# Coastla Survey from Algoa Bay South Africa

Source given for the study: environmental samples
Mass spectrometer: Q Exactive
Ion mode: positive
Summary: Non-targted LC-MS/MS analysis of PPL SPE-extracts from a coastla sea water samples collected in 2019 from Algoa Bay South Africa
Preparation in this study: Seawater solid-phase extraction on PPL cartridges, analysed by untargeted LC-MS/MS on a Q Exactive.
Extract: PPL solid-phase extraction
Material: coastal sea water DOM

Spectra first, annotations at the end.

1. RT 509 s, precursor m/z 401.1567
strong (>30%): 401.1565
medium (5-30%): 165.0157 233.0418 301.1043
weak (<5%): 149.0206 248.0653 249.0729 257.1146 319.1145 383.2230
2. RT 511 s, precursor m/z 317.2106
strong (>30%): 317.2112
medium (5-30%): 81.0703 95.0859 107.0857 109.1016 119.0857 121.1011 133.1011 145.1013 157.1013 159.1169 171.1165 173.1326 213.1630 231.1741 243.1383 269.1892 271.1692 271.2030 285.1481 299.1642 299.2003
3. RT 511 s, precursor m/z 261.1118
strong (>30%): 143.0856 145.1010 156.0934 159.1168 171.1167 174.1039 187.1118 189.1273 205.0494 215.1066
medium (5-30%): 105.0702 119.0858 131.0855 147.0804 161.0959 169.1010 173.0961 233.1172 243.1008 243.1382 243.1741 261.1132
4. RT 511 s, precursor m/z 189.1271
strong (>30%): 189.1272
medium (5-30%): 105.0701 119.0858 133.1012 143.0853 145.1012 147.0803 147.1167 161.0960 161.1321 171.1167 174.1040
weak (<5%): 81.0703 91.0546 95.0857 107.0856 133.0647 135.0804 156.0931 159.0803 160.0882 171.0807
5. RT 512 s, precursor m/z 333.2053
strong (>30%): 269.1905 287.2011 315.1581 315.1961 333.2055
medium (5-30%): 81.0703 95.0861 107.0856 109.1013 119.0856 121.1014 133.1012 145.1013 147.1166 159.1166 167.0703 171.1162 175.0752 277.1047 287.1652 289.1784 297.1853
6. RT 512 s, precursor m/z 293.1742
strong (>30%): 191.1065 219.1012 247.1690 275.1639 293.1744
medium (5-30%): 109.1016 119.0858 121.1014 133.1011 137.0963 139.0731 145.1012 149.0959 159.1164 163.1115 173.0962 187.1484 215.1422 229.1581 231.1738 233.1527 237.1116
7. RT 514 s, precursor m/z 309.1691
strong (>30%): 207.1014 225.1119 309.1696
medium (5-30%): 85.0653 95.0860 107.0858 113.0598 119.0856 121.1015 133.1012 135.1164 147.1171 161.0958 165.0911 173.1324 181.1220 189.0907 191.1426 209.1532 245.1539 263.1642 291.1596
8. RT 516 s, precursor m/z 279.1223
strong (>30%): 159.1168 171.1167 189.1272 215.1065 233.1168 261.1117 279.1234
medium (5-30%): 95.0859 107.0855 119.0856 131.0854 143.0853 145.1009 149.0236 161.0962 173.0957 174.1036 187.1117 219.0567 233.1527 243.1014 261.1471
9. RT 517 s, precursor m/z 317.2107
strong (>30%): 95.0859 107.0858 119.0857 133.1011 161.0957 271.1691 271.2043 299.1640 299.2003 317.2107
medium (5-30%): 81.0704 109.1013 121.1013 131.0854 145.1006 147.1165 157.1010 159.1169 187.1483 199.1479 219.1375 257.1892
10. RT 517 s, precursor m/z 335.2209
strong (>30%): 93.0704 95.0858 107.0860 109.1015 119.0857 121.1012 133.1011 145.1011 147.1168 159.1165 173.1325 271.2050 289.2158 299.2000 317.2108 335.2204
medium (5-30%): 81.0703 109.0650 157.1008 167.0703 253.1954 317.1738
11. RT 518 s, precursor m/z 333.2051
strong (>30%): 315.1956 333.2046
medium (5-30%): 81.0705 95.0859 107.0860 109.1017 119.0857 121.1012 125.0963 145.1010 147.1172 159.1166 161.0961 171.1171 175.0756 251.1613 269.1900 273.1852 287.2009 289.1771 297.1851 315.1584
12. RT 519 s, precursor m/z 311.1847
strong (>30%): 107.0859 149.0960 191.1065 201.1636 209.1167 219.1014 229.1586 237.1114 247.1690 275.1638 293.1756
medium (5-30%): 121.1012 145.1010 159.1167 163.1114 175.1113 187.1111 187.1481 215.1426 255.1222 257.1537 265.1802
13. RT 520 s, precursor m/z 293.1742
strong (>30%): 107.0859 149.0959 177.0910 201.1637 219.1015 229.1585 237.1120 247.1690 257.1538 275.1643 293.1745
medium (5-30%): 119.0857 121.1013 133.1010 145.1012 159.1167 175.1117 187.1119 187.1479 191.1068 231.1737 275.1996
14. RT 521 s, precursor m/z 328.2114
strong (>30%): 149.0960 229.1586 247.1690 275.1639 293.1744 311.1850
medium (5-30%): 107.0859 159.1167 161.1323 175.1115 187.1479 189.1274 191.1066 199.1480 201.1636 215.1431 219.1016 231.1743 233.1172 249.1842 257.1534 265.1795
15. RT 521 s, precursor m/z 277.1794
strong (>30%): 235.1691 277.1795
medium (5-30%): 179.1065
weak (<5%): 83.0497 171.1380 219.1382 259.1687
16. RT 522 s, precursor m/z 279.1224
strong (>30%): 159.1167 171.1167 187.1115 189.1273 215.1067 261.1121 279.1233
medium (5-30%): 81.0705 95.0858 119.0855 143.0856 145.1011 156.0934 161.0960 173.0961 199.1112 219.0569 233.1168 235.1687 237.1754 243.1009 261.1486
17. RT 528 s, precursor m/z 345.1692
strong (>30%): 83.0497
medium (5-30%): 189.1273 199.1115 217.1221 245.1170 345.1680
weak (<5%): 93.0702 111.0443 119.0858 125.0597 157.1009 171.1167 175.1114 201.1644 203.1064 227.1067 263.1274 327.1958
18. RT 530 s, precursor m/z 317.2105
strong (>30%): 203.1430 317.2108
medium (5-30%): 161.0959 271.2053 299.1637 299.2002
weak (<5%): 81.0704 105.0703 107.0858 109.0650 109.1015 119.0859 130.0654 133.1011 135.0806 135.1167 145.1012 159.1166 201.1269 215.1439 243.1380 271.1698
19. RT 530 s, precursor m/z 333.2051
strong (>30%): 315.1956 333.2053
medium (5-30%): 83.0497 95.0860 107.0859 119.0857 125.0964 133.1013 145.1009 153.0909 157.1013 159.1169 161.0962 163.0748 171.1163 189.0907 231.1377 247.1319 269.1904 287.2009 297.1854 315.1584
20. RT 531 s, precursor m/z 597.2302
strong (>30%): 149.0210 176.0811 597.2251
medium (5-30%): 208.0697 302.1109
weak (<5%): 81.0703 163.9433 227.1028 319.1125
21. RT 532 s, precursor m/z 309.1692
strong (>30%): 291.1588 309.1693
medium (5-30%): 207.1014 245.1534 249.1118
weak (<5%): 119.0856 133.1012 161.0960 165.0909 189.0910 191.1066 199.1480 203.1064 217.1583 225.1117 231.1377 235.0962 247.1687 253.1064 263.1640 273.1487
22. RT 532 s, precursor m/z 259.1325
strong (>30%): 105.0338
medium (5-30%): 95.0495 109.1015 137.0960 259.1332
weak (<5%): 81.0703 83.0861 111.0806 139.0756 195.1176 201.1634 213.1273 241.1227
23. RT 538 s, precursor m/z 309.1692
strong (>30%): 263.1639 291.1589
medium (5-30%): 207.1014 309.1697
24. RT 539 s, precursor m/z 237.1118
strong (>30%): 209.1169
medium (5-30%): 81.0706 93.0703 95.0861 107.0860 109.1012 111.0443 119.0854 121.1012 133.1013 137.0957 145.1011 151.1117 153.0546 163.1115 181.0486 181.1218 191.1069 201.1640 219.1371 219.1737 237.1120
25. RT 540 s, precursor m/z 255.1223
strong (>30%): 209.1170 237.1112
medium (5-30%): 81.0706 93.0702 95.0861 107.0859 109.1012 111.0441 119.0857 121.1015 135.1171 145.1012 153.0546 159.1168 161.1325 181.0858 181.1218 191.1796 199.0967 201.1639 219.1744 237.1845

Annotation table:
1 (401.1567): Ion C20H26NaO7+, likely [M+Na]+ of C20H26O7; structure open.
Structure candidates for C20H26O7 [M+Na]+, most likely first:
  CC=C(C)C(=O)OC(C1=C(C)C(=O)OC1O)C1(C)C(C)CCC2OC21C=O: 0.20
  CC(C)=CC(=O)OC(C1=C(C)C(=O)OC1O)C1(C)C(C)CCC2OC21C=O: 0.16
  CC(C)=CC(=O)OC(C1=C(C)C(=O)OC1O)C1(C)C(C(=O)O)=CCCC1C: 0.08
  CC=C(C)C(=O)OC(C1=C(C)C(=O)OC1O)C1(C)C(=CO)C(=O)CCC1C: 0.07
  CC(C)=CC(=O)OC(C1=C(C)C(=O)OC1O)C1(C)C(=CO)C(=O)CCC1C: 0.06
  not listed: 0.43
2 (317.2106): Assigned ions: 299.2003 C20H27O2+, 271.1692 C18H23O2+, 243.1383 C16H19O2+, 121.1011 C9H13+, 119.0857 C9H11+, 95.0859 C7H11+. Composition C20H29O3+; not identified further.
3 (261.1118): Peaks explained: 215.1066 C14H15O2+, 205.0494 C11H9O4+, 189.1273 C13H17O+, 187.1118 C13H15O+, 171.1167 C13H15+, 159.1168 C12H15+. Composition C15H17O4+; not identified further.
4 (189.1271): Composition C13H17O+; not identified further.
5 (333.2053): Main product ions: 315.1961 C20H27O3+, 287.2011 C19H27O2+, 269.1905 C19H25O+. Ion C20H29O4+, likely [M+H]+ of C20H28O4; structure open.
Structure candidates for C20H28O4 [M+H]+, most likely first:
  Marrubiin, CC1CC2OC(=O)C3(C)CCCC(C)(C23)C1(O)CCc1ccoc1: 0.16
  CC(C)(O)c1ccc2c(c1)C(O)CC1C(C)(C(=O)O)CCCC21C: 0.06
  not listed: 0.78
6 (293.1742): Fragment formulas: 275.1639 C17H23O3+, 191.1065 C12H15O2+. Composition C17H25O4+; not identified further.
7 (309.1691): Composition C17H25O5+; not identified further.
8 (279.1223): Fragment formulas: 215.1065 C14H15O2+, 189.1272 C13H17O+. Ion C15H19O5+, likely [M+H]+ of C15H18O5; structure open.
9 (317.2107): Assigned ions: 299.2003 C20H27O2+, 133.1011 C10H13+. Composition C20H29O3+; not identified further.
10 (335.2209): Main product ions: 317.2108 C20H29O3+, 133.1011 C10H13+, 121.1012 C9H13+, 119.0857 C9H11+, 109.1015 C8H13+, 95.0858 C7H11+. Composition C20H31O4+; not identified further.
11 (333.2051): Assigned ions: 315.1956 C20H27O3+, 287.2009 C19H27O2+. Composition C20H29O4+; not identified further.
12 (311.1847): Fragments: 275.1638 C17H23O3+, 229.1586 C16H21O+, 149.0960 C10H13O+. Composition C17H27O5+; not identified further.
13 (293.1742): Peaks explained: 275.1643 C17H23O3+, 247.1690 C16H23O2+, 229.1585 C16H21O+. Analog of parthenolide (C=C1C(=O)OC2C1CCC(C)=CCCC1(C)OC21); mass difference +44.0262, +C2H4O. Formula C17H24O4, [M+H]+. Treat the relationship as a lead only. Possibly an in-source product of 12.
14 (328.2114): Fragments: 311.1850 C17H27O5+, 293.1744 C17H25O4+, 275.1639 C17H23O3+, 229.1586 C16H21O+. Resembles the [M+NH4]+ spectrum of Isolactarorufin (CC1(C)CC2C(C1)C(C)(O)C13CC1(COC3=O)C2O, m/z 284.1856); the precursor differs by +C2H4O. That gives C17H26O5 ([M+NH4]+). The formula is firmer than the structure.
15 (277.1794): Composition C17H25O3+; not identified further.
16 (279.1224): Composition C15H19O5+; not identified further.
17 (345.1692): Fragment formulas: 245.1170 C15H17O3+, 217.1221 C14H17O2+, 83.0497 C5H7O+. Composition C20H25O5+; not identified further.
18 (317.2105): Composition C20H29O3+; not identified further.
19 (333.2051): Fragment formulas: 315.1956 C20H27O3+, 287.2009 C19H27O2+, 269.1904 C19H25O+. Composition C20H29O4+; not identified further.
20 (597.2302): Not annotated.
21 (309.1692): Ion C17H25O5+, likely [M+H]+ of C17H24O5; structure open.
22 (259.1325): Composition C16H19O3+; not identified further.
23 (309.1692): Fragment formulas: 291.1589 C17H23O4+, 263.1639 C16H23O3+. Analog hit: a known compound | CC(C(=O)O)=C1CCC2(C)CCC(O)C(C)C2C1=O | [M+H]+ | delta +42.0106 | +C2H2O. Ion C17H25O5+, neutral C17H24O5. The formula is firmer than the structure.
24 (237.1118): Peaks explained: 209.1169 C12H17O3+, 191.1069 C12H15O2+, 153.0546 C8H9O3+, 111.0443 C6H7O2+. Composition C13H17O4+; not identified further.
Structure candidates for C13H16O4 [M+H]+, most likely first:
  CC1(C)CC(=O)C2=C(C1)OC1OC(=O)CC21C: 0.06
  CC1(C)CC(=O)C2=C(C1)OC1(CCC(=O)O1)C2: 0.06
  not listed: 0.88
25 (255.1223): Ion C13H19O5+, likely [M+H]+ of C13H18O5; structure open.
